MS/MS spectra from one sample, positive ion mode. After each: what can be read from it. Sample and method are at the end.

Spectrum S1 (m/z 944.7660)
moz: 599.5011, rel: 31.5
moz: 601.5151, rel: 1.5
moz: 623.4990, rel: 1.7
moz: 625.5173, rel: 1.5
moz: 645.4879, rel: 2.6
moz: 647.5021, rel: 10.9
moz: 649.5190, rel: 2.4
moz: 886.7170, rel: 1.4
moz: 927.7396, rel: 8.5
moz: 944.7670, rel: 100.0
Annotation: triacylglycerol; TG 58:10; C61H98O6; [M+NH4]+. RT = 595 s

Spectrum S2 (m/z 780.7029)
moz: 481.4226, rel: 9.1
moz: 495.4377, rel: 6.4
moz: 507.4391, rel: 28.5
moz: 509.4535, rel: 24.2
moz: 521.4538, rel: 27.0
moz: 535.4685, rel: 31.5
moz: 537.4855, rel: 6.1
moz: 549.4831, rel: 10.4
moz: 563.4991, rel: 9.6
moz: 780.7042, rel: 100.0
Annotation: Lipid: TG 45:1 (C48H90O6, [M+NH4]+). RT = 596 s

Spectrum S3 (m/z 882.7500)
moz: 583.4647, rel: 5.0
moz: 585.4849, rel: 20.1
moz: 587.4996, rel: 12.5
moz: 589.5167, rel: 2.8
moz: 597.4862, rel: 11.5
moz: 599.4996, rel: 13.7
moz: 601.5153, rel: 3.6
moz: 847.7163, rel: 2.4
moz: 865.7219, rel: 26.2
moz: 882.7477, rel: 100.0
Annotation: [M+NH4]+ of TG 53:6, C56H96O6 (rule-based lipid annotation). Only the total of carbons and double bonds is known. RT = 597 s

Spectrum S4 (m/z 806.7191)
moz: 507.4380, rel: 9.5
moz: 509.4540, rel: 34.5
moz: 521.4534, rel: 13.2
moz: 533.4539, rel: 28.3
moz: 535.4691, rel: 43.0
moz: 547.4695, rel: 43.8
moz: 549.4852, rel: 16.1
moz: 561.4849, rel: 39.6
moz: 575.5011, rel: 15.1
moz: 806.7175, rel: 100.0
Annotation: triacylglycerol; TG 47:2; C50H92O6; [M+NH4]+. Only the total of carbons and double bonds is known. RT = 599 s

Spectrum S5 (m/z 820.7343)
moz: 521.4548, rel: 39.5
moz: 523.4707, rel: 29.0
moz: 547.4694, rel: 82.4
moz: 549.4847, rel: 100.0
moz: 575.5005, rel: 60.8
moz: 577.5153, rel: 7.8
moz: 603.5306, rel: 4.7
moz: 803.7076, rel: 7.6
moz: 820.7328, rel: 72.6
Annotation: Lipid: TG 48:2 (C51H94O6, [M+NH4]+). RT = 599 s

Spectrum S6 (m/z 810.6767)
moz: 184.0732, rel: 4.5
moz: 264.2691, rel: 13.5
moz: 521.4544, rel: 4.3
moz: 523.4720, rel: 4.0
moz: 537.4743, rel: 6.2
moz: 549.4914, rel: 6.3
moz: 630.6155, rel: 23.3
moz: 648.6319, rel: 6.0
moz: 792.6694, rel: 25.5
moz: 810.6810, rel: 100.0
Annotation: Fragments are those of a hexosylceramide. Mass fits HexCer 18:1;O2/24:1, C48H91NO8, as [M+H]+. RT = 601 s

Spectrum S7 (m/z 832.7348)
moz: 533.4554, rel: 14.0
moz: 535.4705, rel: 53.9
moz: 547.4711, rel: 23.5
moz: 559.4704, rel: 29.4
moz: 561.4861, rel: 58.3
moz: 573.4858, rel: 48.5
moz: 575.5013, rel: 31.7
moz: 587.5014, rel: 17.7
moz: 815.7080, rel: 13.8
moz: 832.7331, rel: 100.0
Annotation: Lipid: TG 49:3 (C52H94O6, [M+NH4]+). RT = 602 s

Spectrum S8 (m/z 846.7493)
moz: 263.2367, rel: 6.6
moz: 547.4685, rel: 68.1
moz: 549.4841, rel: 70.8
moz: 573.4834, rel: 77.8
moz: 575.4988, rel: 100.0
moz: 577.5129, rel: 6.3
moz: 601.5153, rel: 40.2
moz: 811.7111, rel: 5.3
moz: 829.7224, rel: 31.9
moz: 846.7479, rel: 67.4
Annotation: Lipid: TG 50:3 (C53H96O6, [M+NH4]+). RT = 602 s

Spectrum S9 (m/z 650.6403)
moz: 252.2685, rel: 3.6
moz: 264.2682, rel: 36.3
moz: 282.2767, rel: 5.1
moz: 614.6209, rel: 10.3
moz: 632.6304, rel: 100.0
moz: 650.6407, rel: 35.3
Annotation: ceramide; Cer 18:1;O2/24:0; C42H83NO3; [M+H]+. RT = 604 s

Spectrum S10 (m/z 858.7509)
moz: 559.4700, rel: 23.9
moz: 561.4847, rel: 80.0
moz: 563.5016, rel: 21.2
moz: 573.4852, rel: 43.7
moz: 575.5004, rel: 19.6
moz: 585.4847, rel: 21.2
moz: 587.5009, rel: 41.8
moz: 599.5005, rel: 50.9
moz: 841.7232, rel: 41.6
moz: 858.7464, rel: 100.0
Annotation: triacylglycerol; TG 51:4; C54H96O6; [M+NH4]+. RT = 604 s

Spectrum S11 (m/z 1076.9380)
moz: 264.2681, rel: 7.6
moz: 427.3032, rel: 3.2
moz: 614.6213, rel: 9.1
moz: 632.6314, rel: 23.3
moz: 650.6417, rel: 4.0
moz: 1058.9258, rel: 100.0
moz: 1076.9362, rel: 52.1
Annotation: [M+H]+ of HexCer 60:3;O3, C66H125NO9. RT = 606 s

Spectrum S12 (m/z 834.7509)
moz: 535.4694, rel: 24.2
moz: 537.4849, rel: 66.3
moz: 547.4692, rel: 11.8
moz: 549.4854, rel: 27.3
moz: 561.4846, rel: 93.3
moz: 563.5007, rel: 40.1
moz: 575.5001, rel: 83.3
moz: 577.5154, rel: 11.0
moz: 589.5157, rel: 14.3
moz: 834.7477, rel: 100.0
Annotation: [M+NH4]+ of TG 49:2, C52H96O6 (rule-based lipid annotation). RT = 614 s

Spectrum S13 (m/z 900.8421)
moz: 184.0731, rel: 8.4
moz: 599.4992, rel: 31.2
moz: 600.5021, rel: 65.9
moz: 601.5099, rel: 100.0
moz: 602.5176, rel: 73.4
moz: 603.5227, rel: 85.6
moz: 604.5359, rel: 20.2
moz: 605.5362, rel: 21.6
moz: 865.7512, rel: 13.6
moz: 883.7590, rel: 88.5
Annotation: No annotation. RT = 615 s

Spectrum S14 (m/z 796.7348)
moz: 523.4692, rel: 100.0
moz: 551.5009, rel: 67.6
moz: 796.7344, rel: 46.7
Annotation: Lipid: TG 46:0 (C49H94O6, [M+NH4]+). RT = 616 s

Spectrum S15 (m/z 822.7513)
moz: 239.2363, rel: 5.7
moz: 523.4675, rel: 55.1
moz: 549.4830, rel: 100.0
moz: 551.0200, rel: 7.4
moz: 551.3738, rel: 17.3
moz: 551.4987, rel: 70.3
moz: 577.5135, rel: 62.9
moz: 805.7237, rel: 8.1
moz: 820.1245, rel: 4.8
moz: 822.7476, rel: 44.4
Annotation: Level 3: TG 48:1 | C51H96O6 | [M+NH4]+. RT = 616 s

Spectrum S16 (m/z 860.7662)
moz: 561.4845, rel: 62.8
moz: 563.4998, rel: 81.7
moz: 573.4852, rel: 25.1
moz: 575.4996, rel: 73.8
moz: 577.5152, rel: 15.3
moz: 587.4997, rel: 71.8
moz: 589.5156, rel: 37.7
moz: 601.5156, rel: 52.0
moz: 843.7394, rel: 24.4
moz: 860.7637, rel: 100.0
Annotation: triacylglycerol; TG 51:3; C54H98O6; [M+NH4]+. RT = 617 s

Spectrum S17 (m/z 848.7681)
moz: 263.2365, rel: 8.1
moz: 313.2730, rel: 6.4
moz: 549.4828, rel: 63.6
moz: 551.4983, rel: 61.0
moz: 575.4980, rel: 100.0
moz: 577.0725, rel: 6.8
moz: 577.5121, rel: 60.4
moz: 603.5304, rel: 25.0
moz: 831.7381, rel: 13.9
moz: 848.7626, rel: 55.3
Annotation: triacylglycerol; TG 50:2; C53H98O6; [M+NH4]+. RT = 620 s

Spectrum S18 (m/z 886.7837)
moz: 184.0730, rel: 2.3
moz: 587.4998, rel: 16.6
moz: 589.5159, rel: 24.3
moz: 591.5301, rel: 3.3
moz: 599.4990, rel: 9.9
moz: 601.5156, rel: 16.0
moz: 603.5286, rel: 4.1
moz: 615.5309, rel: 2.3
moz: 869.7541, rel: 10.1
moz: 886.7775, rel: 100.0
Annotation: [M+NH4]+ of TG 53:4, C56H100O6 (rule-based lipid annotation). RT = 620 s

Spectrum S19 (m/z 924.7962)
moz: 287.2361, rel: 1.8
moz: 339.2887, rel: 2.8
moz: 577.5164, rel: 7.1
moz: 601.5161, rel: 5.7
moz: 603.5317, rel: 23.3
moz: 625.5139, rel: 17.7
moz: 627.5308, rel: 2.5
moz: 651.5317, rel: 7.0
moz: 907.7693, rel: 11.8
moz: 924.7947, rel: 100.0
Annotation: triacylglycerol; TG 56:6; C59H102O6; [M+NH4]+. Only the total of carbons and double bonds is known. RT = 620 s

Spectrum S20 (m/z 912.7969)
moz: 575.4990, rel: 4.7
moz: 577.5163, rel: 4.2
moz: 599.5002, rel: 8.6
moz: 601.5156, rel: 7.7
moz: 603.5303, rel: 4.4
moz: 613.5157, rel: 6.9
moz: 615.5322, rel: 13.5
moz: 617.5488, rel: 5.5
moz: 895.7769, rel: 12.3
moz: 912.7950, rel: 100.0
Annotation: Level 3: TG 55:5 | C58H102O6 | [M+NH4]+. RT = 623 s

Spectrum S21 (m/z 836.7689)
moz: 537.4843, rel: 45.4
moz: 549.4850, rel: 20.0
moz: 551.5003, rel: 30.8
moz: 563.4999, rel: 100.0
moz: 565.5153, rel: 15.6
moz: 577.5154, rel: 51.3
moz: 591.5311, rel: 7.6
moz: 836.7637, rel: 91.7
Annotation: Lipid: TG 49:1 (C52H98O6, [M+NH4]+). RT = 627 s

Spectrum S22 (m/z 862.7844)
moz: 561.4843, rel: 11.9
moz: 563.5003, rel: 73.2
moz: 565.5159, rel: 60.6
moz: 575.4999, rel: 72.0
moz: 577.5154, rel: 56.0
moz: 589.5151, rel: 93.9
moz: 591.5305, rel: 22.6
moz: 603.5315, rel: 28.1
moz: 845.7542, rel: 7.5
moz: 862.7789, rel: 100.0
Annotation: triacylglycerol; TG 51:2; C54H100O6; [M+NH4]+. Only the total of carbons and double bonds is known. RT = 629 s

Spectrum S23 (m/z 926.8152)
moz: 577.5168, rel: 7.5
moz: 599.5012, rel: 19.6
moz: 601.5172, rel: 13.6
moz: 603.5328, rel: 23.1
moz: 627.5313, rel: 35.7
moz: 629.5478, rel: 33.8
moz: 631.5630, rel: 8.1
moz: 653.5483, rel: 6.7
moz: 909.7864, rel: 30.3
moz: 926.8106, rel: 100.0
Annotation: triacylglycerol; TG 56:5; C59H104O6; [M+NH4]+. RT = 630 s

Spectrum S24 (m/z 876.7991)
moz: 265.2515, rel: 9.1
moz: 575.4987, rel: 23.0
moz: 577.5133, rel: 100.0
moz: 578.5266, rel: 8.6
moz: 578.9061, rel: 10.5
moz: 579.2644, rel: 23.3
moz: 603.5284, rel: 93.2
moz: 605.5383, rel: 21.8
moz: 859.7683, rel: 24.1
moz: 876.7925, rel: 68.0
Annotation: No confident match or formula. RT = 632 s

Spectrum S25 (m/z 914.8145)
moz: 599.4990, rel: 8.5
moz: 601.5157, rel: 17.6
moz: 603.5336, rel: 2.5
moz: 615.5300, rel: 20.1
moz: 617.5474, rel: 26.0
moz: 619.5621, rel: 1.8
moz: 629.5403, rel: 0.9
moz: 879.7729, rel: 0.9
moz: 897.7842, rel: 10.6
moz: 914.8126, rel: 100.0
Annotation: Lipid: TG 55:4 (C58H104O6, [M+NH4]+). RT = 633 s

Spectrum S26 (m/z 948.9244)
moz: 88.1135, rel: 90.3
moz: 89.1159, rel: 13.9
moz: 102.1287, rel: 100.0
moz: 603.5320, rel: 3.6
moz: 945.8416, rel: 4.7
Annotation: No annotation. RT = 639 s

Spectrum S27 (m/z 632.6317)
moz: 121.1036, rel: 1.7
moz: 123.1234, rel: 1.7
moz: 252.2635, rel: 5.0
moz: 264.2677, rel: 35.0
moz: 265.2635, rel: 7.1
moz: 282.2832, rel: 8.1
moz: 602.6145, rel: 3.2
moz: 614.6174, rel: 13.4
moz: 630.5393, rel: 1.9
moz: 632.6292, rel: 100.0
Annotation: [M+H-H2O]+ of Cer 18:1;O2/24:0, C42H83NO3 (rule-based lipid annotation). RT = 639 s

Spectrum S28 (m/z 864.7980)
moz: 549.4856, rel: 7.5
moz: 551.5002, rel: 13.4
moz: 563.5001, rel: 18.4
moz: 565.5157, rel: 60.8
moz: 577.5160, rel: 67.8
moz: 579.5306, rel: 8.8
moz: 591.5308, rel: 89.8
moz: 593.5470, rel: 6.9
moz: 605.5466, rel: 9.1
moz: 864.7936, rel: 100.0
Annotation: [M+NH4]+ of TG 51:1, C54H102O6 (rule-based lipid annotation). RT = 642 s

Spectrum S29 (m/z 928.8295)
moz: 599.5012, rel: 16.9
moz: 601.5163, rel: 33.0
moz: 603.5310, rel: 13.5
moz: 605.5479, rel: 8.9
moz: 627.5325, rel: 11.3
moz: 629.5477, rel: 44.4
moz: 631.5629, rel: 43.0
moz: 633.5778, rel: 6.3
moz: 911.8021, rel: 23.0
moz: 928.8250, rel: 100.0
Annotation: triacylglycerol; TG 56:4; C59H106O6; [M+NH4]+. RT = 643 s

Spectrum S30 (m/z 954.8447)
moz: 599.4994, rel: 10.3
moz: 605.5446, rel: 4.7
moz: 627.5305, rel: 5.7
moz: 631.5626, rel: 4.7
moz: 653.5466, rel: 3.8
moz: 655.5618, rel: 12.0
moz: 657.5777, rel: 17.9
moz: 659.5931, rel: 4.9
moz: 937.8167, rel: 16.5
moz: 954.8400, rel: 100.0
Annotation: Lipid: TG 58:5 (C61H108O6, [M+NH4]+). RT = 643 s

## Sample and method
Species: Mus musculus
Study design: Lipidomics of plasma, kidney, sciatic nerve and retina from control (db/m) and diabetic (db/db) mice. The study compares diabetic with control animals within each tissue to look at microvascular complications.
This injection: genotype: db/m; material: sciatic nerve; enos background: +/+; health: control
Study: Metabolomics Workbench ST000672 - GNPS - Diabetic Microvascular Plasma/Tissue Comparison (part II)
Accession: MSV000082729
